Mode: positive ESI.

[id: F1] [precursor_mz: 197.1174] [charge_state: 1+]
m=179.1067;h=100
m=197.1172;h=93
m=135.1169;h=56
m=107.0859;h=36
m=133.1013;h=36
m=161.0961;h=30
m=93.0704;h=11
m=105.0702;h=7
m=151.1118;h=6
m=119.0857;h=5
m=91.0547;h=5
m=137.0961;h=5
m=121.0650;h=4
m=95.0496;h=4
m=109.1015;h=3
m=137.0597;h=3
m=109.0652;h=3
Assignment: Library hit: Loliolide; C11H16O3; [M+H]+; CC1(C)CC(O)CC2(C)OC(=O)C=C12. Stereochemistry is not determined. Retention 291 s.
Peak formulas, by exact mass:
  197.1172: C11H17O3+ (precursor)
  179.1067: C11H15O2+
  161.0961: C11H13O+
  151.1118: C10H15O+
  137.0961: C9H13O+
  137.0597: C8H9O2+
  135.1169: C10H15+
  133.1013: C10H13+
  121.0650: C8H9O+
  119.0857: C9H11+
  109.1015: C8H13+
  109.0652: C7H9O+
  107.0859: C8H11+
  105.0702: C8H9+
  95.0496: C6H7O+
  93.0704: C7H9+
  91.0547: C7H7+

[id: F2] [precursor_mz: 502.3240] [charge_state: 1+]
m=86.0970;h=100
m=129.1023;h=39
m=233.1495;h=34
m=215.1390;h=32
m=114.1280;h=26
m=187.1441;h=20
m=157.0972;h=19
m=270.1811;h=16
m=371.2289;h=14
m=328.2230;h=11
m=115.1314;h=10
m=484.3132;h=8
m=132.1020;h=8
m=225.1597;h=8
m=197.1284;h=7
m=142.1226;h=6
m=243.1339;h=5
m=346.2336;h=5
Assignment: C23H44N5O7+; most likely C23H43N5O7 as [M+H]+. No structure assigned. Retention 299 s.
Peak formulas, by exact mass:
  484.3132: C23H42N5O6+
  371.2289: C17H31N4O5+
  346.2336: C16H32N3O5+
  328.2230: C16H30N3O4+
  270.1811: C13H24N3O3+
  243.1339: C11H19N2O4+
  233.1495: C10H21N2O4+
  225.1597: C12H21N2O2+
  215.1390: C10H19N2O3+
  197.1284: C10H17N2O2+
  187.1441: C9H19N2O2+
  157.0972: C7H13N2O2+
  142.1226: C8H16NO+
  132.1020: C6H14NO2+
  114.1280: C7H16N+
  86.0970: C5H12N+

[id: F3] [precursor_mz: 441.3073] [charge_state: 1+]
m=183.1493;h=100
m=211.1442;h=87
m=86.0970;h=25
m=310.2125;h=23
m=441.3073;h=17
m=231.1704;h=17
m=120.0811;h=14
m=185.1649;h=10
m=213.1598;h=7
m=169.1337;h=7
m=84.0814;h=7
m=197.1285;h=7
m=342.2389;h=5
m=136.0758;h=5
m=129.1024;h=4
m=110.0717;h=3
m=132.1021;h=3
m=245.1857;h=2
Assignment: C22H41N4O5+; most likely C22H40N4O5 as [M+H]+. No structure assigned. Retention 299 s.
Peak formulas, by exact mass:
  441.3073: C22H41N4O5+ (precursor)
  342.2389: C17H32N3O4+
  310.2125: C16H28N3O3+
  231.1704: C11H23N2O3+
  213.1598: C11H21N2O2+
  211.1442: C11H19N2O2+
  197.1285: C10H17N2O2+
  185.1649: C10H21N2O+
  183.1493: C10H19N2O+
  169.1337: C9H17N2O+
  136.0758: C8H10NO+
  86.0970: C5H12N+
  84.0814: C5H10N+

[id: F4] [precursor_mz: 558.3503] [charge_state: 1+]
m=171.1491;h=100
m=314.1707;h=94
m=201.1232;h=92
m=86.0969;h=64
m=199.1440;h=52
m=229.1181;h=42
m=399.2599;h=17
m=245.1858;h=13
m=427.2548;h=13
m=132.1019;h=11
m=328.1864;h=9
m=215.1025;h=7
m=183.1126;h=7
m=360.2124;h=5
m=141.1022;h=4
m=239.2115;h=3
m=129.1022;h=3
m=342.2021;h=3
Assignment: C26H48N5O8+; most likely C26H47N5O8 as [M+H]+. No structure assigned. Retention 302 s.
Peak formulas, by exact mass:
  427.2548: C20H35N4O6+
  399.2599: C19H35N4O5+
  360.2124: C16H30N3O6+
  328.1864: C15H26N3O5+
  314.1707: C14H24N3O5+
  245.1858: C12H25N2O3+
  229.1181: C10H17N2O4+
  215.1025: C9H15N2O4+
  201.1232: C9H17N2O3+
  199.1440: C10H19N2O2+
  183.1126: C9H15N2O2+
  171.1491: C9H19N2O+
  132.1019: C6H14NO2+
  86.0969: C5H12N+

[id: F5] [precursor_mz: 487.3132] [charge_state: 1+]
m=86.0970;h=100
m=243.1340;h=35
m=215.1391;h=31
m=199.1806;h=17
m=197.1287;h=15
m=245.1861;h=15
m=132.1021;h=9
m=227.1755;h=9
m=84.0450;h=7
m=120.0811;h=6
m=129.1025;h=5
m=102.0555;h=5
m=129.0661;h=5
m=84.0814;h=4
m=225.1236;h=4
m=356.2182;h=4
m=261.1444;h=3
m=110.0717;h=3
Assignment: C23H43N4O7+; most likely C23H42N4O7 as [M+H]+. No structure assigned. Retention 304 s.
Peak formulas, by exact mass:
  356.2182: C17H30N3O5+
  245.1861: C12H25N2O3+
  243.1340: C11H19N2O4+
  227.1755: C12H23N2O2+
  225.1236: C11H17N2O3+
  215.1391: C10H19N2O3+
  199.1806: C11H23N2O+
  197.1287: C10H17N2O2+
  132.1021: C6H14NO2+
  129.0661: C5H9N2O2+
  102.0555: C4H8NO2+
  86.0970: C5H12N+
  84.0814: C5H10N+
  84.0450: C4H6NO+

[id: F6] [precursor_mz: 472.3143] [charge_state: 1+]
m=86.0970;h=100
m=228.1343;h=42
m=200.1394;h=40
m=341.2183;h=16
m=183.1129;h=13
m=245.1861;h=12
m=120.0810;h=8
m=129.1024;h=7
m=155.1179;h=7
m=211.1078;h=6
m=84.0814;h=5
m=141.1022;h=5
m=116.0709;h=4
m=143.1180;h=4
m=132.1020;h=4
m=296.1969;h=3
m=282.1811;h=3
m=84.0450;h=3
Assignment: C22H42N5O6+; most likely C22H41N5O6 as [M+H]+. No structure assigned. Retention 304 s.
Peak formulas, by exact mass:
  341.2183: C16H29N4O4+
  245.1861: C12H25N2O3+
  228.1343: C10H18N3O3+
  211.1078: C10H15N2O3+
  200.1394: C9H18N3O2+
  183.1129: C9H15N2O2+
  155.1179: C8H15N2O+
  141.1022: C7H13N2O+
  116.0709: C5H10NO2+
  86.0970: C5H12N+
  84.0814: C5H10N+

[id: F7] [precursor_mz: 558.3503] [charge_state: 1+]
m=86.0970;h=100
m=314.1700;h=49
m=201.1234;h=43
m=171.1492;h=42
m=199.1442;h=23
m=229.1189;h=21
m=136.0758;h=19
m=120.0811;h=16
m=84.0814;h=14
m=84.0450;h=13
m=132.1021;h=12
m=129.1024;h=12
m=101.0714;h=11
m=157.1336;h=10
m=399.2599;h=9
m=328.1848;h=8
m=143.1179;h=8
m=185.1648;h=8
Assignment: C26H48N5O8+; most likely C26H47N5O8 as [M+H]+. No structure assigned. Retention 308 s.
Peak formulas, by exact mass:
  399.2599: C19H35N4O5+
  229.1189: C10H17N2O4+
  201.1234: C9H17N2O3+
  199.1442: C10H19N2O2+
  185.1648: C10H21N2O+
  171.1492: C9H19N2O+
  157.1336: C8H17N2O+
  143.1179: C7H15N2O+
  136.0758: C8H10NO+
  132.1021: C6H14NO2+
  101.0714: C4H9N2O+
  86.0970: C5H12N+
  84.0814: C5H10N+
  84.0450: C4H6NO+

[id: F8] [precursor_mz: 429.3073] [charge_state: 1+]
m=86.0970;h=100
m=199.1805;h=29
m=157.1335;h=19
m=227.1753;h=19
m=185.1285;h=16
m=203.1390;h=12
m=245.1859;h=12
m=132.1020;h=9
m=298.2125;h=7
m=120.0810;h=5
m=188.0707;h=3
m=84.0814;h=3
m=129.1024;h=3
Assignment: C21H41N4O5+; most likely C21H40N4O5 as [M+H]+. No structure assigned. Retention 308 s.
Peak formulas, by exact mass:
  298.2125: C15H28N3O3+
  245.1859: C12H25N2O3+
  227.1753: C12H23N2O2+
  203.1390: C9H19N2O3+
  199.1805: C11H23N2O+
  185.1285: C9H17N2O2+
  157.1335: C8H17N2O+
  132.1020: C6H14NO2+
  86.0970: C5H12N+

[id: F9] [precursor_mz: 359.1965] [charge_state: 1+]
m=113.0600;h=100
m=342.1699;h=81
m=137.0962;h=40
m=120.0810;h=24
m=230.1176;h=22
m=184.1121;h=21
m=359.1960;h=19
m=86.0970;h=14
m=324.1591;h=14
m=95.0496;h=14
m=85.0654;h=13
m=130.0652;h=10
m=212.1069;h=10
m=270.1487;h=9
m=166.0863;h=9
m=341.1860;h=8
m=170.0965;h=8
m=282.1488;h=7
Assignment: The ion is C20H27N2O4+. Retention 311 s.
Peak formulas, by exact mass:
  359.1960: C20H27N2O4+ (precursor)
  342.1699: C20H24NO4+
  341.1860: C20H25N2O3+
  324.1591: C20H22NO3+
  282.1488: C18H20NO2+
  270.1487: C17H20NO2+
  230.1176: C14H16NO2+
  212.1069: C14H14NO+
  184.1121: C13H14N+
  170.0965: C12H12N+
  166.0863: C9H12NO2+
  137.0962: C9H13O+
  130.0652: C9H8N+
  113.0600: C6H9O2+
  95.0496: C6H7O+
  86.0970: C5H12N+
  85.0654: C5H9O+

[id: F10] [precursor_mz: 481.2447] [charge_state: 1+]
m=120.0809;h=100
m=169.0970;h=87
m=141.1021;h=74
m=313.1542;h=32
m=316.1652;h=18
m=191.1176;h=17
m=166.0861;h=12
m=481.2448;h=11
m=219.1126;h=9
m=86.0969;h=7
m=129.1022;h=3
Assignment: C26H33N4O5+; most likely C26H32N4O5 as [M+H]+. No structure assigned. Retention 312 s.
Peak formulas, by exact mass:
  481.2448: C26H33N4O5+ (precursor)
  316.1652: C17H22N3O3+
  313.1542: C18H21N2O3+
  219.1126: C12H15N2O2+
  191.1176: C11H15N2O+
  169.0970: C8H13N2O2+
  166.0861: C9H12NO2+
  141.1021: C7H13N2O+
  86.0969: C5H12N+
Structure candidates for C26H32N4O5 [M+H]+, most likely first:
  CC(NC(=O)C1CCCN1)C(=O)NC(Cc1ccccc1)C(=O)NC(Cc1ccccc1)C(=O)O (in silico): 22%
  something else: 78%

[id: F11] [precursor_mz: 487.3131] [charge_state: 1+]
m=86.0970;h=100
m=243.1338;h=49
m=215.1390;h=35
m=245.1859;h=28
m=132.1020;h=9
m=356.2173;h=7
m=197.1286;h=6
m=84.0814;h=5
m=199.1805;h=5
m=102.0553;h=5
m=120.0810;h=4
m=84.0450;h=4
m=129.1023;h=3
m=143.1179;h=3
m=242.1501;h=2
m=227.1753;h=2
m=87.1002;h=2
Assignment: C23H43N4O7+; most likely C23H42N4O7 as [M+H]+. No structure assigned. Retention 313 s.
Peak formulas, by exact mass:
  245.1859: C12H25N2O3+
  243.1338: C11H19N2O4+
  215.1390: C10H19N2O3+
  199.1805: C11H23N2O+
  197.1286: C10H17N2O2+
  132.1020: C6H14NO2+
  102.0553: C4H8NO2+
  86.0970: C5H12N+
  84.0814: C5H10N+

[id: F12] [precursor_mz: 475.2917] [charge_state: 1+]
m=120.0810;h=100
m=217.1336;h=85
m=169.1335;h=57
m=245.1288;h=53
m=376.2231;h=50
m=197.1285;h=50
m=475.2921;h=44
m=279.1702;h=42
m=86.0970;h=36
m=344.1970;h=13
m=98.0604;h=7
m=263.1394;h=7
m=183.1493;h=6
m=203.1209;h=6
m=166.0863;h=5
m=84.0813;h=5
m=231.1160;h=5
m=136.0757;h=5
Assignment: C25H39N4O5+; most likely C25H38N4O5 as [M+H]+. No structure assigned. Class: Polypeptides. Retention 323 s.
Peak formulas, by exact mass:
  475.2921: C25H39N4O5+ (precursor)
  376.2231: C20H30N3O4+
  344.1970: C19H26N3O3+
  279.1702: C15H23N2O3+
  263.1394: C14H19N2O3+
  245.1288: C14H17N2O2+
  217.1336: C13H17N2O+
  197.1285: C10H17N2O2+
  183.1493: C10H19N2O+
  169.1335: C9H17N2O+
  166.0863: C9H12NO2+
  136.0757: C8H10NO+
  98.0604: C5H8NO+
  86.0970: C5H12N+
  84.0813: C5H10N+

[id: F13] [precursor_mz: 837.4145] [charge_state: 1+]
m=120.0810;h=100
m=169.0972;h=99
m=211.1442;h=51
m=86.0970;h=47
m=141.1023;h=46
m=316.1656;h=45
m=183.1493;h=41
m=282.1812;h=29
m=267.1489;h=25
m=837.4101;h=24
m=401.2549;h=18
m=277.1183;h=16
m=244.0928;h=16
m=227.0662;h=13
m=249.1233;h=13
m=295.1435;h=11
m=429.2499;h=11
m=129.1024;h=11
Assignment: C41H57N8O11+; most likely C41H56N8O11 as [M+H]+. No structure assigned. Retention 325 s.
Peak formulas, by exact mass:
  837.4101: C41H57N8O11+ (precursor)
  316.1656: C17H22N3O3+
  295.1435: C16H17N5O+•
  282.1812: C14H24N3O3+
  277.1183: C14H17N2O4+
  267.1489: C17H19N2O+
  249.1233: C13H17N2O3+
  244.0928: C9H14N3O5+
  227.0662: C9H11N2O5+
  211.1442: C11H19N2O2+
  183.1493: C10H19N2O+
  169.0972: C8H13N2O2+
  141.1023: C7H13N2O+
  86.0970: C5H12N+

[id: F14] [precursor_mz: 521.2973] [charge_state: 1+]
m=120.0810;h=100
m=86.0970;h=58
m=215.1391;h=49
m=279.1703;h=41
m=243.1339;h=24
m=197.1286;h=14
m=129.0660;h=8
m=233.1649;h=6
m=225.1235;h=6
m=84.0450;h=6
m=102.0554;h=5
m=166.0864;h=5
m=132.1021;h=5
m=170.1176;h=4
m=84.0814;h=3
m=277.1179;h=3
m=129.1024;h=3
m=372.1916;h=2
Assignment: The ion is C26H41N4O7+. Retention 325 s.
Peak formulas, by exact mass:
  279.1703: C15H23N2O3+
  243.1339: C11H19N2O4+
  233.1649: C14H21N2O+
  225.1235: C11H17N2O3+
  215.1391: C10H19N2O3+
  197.1286: C10H17N2O2+
  166.0864: C9H12NO2+
  132.1021: C6H14NO2+
  129.0660: C5H9N2O2+
  102.0554: C4H8NO2+
  86.0970: C5H12N+
  84.0450: C4H6NO+

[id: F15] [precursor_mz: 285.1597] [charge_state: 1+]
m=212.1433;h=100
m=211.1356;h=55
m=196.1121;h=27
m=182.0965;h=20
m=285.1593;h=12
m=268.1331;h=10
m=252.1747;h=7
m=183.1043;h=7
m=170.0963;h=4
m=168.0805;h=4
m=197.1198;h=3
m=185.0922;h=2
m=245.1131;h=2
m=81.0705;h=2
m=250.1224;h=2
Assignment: C17H21N2O2+; most likely C17H20N2O2 as [M+H]+. No structure assigned. Retention 334 s.
Peak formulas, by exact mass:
  285.1593: C17H21N2O2+ (precursor)
  268.1331: C17H18NO2+
  212.1433: C15H18N+
  211.1356: C15H17N+•
  196.1121: C14H14N+
  182.0965: C13H12N+
Structure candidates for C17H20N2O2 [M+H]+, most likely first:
  O=C(O)C1Cc2c([nH]c3ccccc23)C2(CCCCC2)N1: 20%
  Penipaline A, CC(C)=CCc1cccc2c3c([nH]c12)CNC(C(=O)O)C3: 4%
  something else: 76%

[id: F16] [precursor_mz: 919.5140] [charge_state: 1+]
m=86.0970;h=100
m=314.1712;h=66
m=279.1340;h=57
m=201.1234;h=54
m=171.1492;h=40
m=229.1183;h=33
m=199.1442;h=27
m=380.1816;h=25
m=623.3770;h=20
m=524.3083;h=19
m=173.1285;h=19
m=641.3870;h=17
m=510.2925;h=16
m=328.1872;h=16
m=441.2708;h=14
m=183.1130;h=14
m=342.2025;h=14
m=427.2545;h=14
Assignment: C44H71N8O13+; most likely C44H70N8O13 as [M+H]+. No structure assigned. Retention 340 s.
Peak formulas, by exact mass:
  380.1816: C18H26N3O6+
  342.2025: C16H28N3O5+
  328.1872: C15H26N3O5+
  314.1712: C14H24N3O5+
  279.1340: C14H19N2O4+
  229.1183: C10H17N2O4+
  201.1234: C9H17N2O3+
  199.1442: C10H19N2O2+
  183.1130: C9H15N2O2+
  173.1285: C8H17N2O2+
  171.1492: C9H19N2O+
  86.0970: C5H12N+

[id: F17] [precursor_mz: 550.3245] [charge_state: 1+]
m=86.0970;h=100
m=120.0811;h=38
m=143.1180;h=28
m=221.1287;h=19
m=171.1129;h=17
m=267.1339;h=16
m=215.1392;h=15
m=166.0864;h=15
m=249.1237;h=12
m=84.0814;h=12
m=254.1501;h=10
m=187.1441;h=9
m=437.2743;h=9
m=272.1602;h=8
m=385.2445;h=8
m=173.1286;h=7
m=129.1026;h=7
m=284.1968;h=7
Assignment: C27H44N5O7+; most likely C27H43N5O7 as [M+H]+. No structure assigned. Retention 345 s.
Peak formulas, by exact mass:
  385.2445: C18H33N4O5+
  284.1968: C14H26N3O3+
  272.1602: C12H22N3O4+
  267.1339: C13H19N2O4+
  254.1501: C12H20N3O3+
  249.1237: C13H17N2O3+
  221.1287: C12H17N2O2+
  215.1392: C10H19N2O3+
  187.1441: C9H19N2O2+
  173.1286: C8H17N2O2+
  171.1129: C8H15N2O2+
  166.0864: C9H12NO2+
  143.1180: C7H15N2O+
  86.0970: C5H12N+
  84.0814: C5H10N+

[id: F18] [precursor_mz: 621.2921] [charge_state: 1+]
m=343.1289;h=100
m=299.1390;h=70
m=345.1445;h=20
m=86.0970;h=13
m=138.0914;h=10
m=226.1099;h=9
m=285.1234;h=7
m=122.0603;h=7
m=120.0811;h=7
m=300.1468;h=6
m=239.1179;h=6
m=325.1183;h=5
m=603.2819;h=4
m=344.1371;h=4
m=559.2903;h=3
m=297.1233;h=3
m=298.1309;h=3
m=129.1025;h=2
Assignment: C33H41N4O8+; most likely C33H40N4O8 as [M+H]+. No structure assigned. Retention 347 s.
Peak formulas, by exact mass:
  603.2819: C33H39N4O7+
  345.1445: C18H21N2O5+
  343.1289: C18H19N2O5+
  325.1183: C18H17N2O4+
  299.1390: C17H19N2O3+
  285.1234: C16H17N2O3+
  239.1179: C15H15N2O+
  138.0914: C8H12NO+
  122.0603: C7H8NO+
  86.0970: C5H12N+
Structure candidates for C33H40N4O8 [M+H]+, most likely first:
  C=CC1=C(C)C(=O)NC1(O)Cc1[nH]c(Cc2[nH]c3c(c2C)C(=O)CC3=C2NC(C(=O)O)C(C)C2CCC(=O)O)c(CC)c1CO: 16%
  C=CC1=C(C)C(=O)NC1(O)Cc1[nH]c(Cc2[nH]c3c(c2C)C(=O)CC3=C2NC(CC(=O)O)C(C)C2CC(=O)O)c(CC)c1CO: 4%
  something else: 80%

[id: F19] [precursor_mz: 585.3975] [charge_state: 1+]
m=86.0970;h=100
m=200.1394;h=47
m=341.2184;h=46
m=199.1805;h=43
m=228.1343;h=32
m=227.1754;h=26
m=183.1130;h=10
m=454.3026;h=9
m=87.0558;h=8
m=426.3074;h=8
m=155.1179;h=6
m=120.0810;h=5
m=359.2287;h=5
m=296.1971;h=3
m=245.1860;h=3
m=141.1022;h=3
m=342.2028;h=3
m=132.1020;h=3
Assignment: C28H53N6O7+; most likely C28H52N6O7 as [M+H]+. No structure assigned. Retention 348 s.
Peak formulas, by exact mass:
  454.3026: C22H40N5O5+
  426.3074: C21H40N5O4+
  359.2287: C16H31N4O5+
  341.2184: C16H29N4O4+
  228.1343: C10H18N3O3+
  227.1754: C12H23N2O2+
  200.1394: C9H18N3O2+
  199.1805: C11H23N2O+
  183.1130: C9H15N2O2+
  155.1179: C8H15N2O+
  87.0558: C3H7N2O+
  86.0970: C5H12N+

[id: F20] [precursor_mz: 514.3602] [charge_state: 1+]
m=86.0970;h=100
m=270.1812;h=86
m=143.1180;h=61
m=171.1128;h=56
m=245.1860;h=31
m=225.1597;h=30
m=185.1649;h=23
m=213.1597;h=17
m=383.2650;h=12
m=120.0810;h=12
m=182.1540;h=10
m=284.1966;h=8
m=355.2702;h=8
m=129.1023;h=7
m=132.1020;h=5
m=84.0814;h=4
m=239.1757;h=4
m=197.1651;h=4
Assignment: C25H48N5O6+; most likely C25H47N5O6 as [M+H]+. No structure assigned. Retention 350 s.
Peak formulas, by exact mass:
  383.2650: C19H35N4O4+
  355.2702: C18H35N4O3+
  284.1966: C14H26N3O3+
  270.1812: C13H24N3O3+
  245.1860: C12H25N2O3+
  239.1757: C13H23N2O2+
  225.1597: C12H21N2O2+
  213.1597: C11H21N2O2+
  197.1651: C11H21N2O+
  185.1649: C10H21N2O+
  182.1540: C11H20NO+
  171.1128: C8H15N2O2+
  143.1180: C7H15N2O+
  132.1020: C6H14NO2+
  86.0970: C5H12N+
  84.0814: C5H10N+

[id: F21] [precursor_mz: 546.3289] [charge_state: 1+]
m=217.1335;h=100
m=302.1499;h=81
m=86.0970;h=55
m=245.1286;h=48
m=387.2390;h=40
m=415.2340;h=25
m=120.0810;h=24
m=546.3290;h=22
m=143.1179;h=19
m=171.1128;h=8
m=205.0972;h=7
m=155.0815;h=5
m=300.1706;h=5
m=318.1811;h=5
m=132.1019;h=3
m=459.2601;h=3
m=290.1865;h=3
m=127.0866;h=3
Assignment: C28H44N5O6+; most likely C28H43N5O6 as [M+H]+. No structure assigned. Class: Polypeptides. Retention 351 s.
Peak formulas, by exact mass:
  546.3290: C28H44N5O6+ (precursor)
  415.2340: C22H31N4O4+
  387.2390: C21H31N4O3+
  318.1811: C17H24N3O3+
  302.1499: C16H20N3O3+
  300.1706: C17H22N3O2+
  245.1286: C14H17N2O2+
  217.1335: C13H17N2O+
  205.0972: C11H13N2O2+
  171.1128: C8H15N2O2+
  155.0815: C7H11N2O2+
  143.1179: C7H15N2O+
  86.0970: C5H12N+

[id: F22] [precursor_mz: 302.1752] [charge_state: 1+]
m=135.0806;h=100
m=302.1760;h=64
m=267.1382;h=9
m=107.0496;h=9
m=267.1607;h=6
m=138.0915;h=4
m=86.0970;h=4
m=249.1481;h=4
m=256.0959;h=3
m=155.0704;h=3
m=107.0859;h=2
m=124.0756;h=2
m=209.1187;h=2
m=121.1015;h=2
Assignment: The ion is C18H24NO3+. Class: Benzene and substituted derivatives. Retention 353 s.
Peak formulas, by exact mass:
  302.1760: C18H24NO3+ (precursor)
  267.1382: C18H19O2+
  138.0915: C8H12NO+
  135.0806: C9H11O+
  107.0496: C7H7O+
  86.0970: C5H12N+

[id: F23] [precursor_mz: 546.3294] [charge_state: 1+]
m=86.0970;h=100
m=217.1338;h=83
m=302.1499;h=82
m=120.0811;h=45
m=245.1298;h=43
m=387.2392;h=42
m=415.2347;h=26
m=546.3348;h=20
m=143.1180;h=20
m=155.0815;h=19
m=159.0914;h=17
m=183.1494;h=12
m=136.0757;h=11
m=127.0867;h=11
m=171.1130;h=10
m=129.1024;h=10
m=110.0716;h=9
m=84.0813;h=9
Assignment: C28H44N5O6+; most likely C28H43N5O6 as [M+H]+. No structure assigned. Retention 356 s.
Peak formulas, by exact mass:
  546.3348: C28H44N5O6+ (precursor)
  415.2347: C22H31N4O4+
  387.2392: C21H31N4O3+
  302.1499: C16H20N3O3+
  245.1298: C14H17N2O2+
  217.1338: C13H17N2O+
  183.1494: C10H19N2O+
  171.1130: C8H15N2O2+
  159.0914: C10H11N2+
  155.0815: C7H11N2O2+
  143.1180: C7H15N2O+
  136.0757: C8H10NO+
  127.0867: C6H11N2O+
  110.0716: C5H8N3+
  86.0970: C5H12N+
  84.0813: C5H10N+

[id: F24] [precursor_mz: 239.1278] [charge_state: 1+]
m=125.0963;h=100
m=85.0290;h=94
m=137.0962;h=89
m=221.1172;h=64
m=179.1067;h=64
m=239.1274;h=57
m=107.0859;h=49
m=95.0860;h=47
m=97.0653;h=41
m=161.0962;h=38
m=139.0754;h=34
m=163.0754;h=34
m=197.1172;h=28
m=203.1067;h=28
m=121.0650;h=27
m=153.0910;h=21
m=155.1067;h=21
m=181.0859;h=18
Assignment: C13H19O4+; most likely C13H18O4 as [M+H]+. No structure assigned. Retention 358 s.
Peak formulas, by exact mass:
  239.1274: C13H19O4+ (precursor)
  221.1172: C13H17O3+
  203.1067: C13H15O2+
  197.1172: C11H17O3+
  181.0859: C10H13O3+
  179.1067: C11H15O2+
  163.0754: C10H11O2+
  161.0962: C11H13O+
  155.1067: C9H15O2+
  153.0910: C9H13O2+
  139.0754: C8H11O2+
  137.0962: C9H13O+
  125.0963: C8H13O+
  121.0650: C8H9O+
  107.0859: C8H11+
  97.0653: C6H9O+
  95.0860: C7H11+
  85.0290: C4H5O2+

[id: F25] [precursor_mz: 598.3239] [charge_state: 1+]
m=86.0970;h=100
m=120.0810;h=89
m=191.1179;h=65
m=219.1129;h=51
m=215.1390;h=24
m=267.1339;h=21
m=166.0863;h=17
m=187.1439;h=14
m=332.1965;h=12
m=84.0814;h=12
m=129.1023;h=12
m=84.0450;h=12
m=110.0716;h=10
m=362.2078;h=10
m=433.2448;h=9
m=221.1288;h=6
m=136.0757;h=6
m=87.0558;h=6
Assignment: C31H44N5O7+; most likely C31H43N5O7 as [M+H]+. No structure assigned. Retention 359 s.
Peak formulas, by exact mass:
  433.2448: C22H33N4O5+
  362.2078: C19H28N3O4+
  332.1965: C18H26N3O3+
  267.1339: C13H19N2O4+
  221.1288: C12H17N2O2+
  219.1129: C12H15N2O2+
  215.1390: C10H19N2O3+
  191.1179: C11H15N2O+
  187.1439: C9H19N2O2+
  166.0863: C9H12NO2+
  136.0757: C8H10NO+
  110.0716: C5H8N3+
  87.0558: C3H7N2O+
  86.0970: C5H12N+
  84.0814: C5H10N+
  84.0450: C4H6NO+

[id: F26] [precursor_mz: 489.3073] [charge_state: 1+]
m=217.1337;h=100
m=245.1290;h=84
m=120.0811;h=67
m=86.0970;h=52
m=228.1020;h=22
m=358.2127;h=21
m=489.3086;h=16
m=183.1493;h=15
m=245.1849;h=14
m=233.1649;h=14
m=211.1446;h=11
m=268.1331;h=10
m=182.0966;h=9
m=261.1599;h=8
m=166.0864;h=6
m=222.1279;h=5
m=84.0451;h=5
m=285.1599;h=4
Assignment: C26H41N4O5+; most likely C26H40N4O5 as [M+H]+. No structure assigned. Retention 360 s.
Peak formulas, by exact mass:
  489.3086: C26H41N4O5+ (precursor)
  358.2127: C20H28N3O3+
  285.1599: C17H21N2O2+
  268.1331: C17H18NO2+
  261.1599: C15H21N2O2+
  245.1290: C14H17N2O2+
  233.1649: C14H21N2O+
  228.1020: C14H14NO2+
  222.1279: C16H16N+
  217.1337: C13H17N2O+
  211.1446: C11H19N2O2+
  183.1493: C10H19N2O+
  182.0966: C13H12N+
  166.0864: C9H12NO2+
  86.0970: C5H12N+
  84.0451: C4H6NO+

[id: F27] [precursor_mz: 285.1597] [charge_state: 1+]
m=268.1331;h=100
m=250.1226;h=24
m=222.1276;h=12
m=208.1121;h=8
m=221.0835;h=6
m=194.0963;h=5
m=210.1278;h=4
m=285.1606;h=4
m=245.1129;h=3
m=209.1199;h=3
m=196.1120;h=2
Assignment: C17H21N2O2+; most likely C17H20N2O2 as [M+H]+. No structure assigned. Retention 361 s.
Peak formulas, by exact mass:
  285.1606: C17H21N2O2+ (precursor)
  268.1331: C17H18NO2+
  250.1226: C17H16NO+
  222.1276: C16H16N+
  210.1278: C15H16N+
  208.1121: C15H14N+
  194.0963: C14H12N+

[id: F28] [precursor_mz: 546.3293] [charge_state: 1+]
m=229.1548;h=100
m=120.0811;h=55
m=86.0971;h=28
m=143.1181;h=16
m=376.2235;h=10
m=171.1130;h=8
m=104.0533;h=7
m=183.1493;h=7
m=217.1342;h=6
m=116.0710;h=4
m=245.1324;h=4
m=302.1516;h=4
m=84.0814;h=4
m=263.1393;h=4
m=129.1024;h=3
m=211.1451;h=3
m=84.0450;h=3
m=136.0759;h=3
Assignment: C28H44N5O6+; most likely C28H43N5O6 as [M+H]+. No structure assigned. Retention 363 s.
Peak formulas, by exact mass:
  376.2235: C20H30N3O4+
  229.1548: C11H21N2O3+
  217.1342: C13H17N2O+
  183.1493: C10H19N2O+
  171.1130: C8H15N2O2+
  143.1181: C7H15N2O+
  116.0710: C5H10NO2+
  86.0971: C5H12N+

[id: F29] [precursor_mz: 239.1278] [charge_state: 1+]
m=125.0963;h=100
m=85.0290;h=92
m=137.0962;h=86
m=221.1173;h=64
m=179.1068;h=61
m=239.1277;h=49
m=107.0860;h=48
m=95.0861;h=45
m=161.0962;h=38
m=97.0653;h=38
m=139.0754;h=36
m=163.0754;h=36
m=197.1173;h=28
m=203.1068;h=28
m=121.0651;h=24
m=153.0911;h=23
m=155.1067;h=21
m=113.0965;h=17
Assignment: C13H19O4+; most likely C13H18O4 as [M+H]+. No structure assigned. Retention 364 s.
Peak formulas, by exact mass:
  239.1277: C13H19O4+ (precursor)
  221.1173: C13H17O3+
  203.1068: C13H15O2+
  197.1173: C11H17O3+
  179.1068: C11H15O2+
  163.0754: C10H11O2+
  161.0962: C11H13O+
  155.1067: C9H15O2+
  153.0911: C9H13O2+
  139.0754: C8H11O2+
  137.0962: C9H13O+
  125.0963: C8H13O+
  121.0651: C8H9O+
  113.0965: C7H13O+
  107.0860: C8H11+
  97.0653: C6H9O+
  95.0861: C7H11+
  85.0290: C4H5O2+

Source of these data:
Study organism: Lingulodinium
Instrument: Q Exactive
Study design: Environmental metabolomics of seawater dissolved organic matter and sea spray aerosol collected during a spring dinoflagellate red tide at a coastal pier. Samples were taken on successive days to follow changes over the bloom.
Method: positive mode
Material: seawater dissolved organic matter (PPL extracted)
Setting: coastal pier, red tide bloom
Title: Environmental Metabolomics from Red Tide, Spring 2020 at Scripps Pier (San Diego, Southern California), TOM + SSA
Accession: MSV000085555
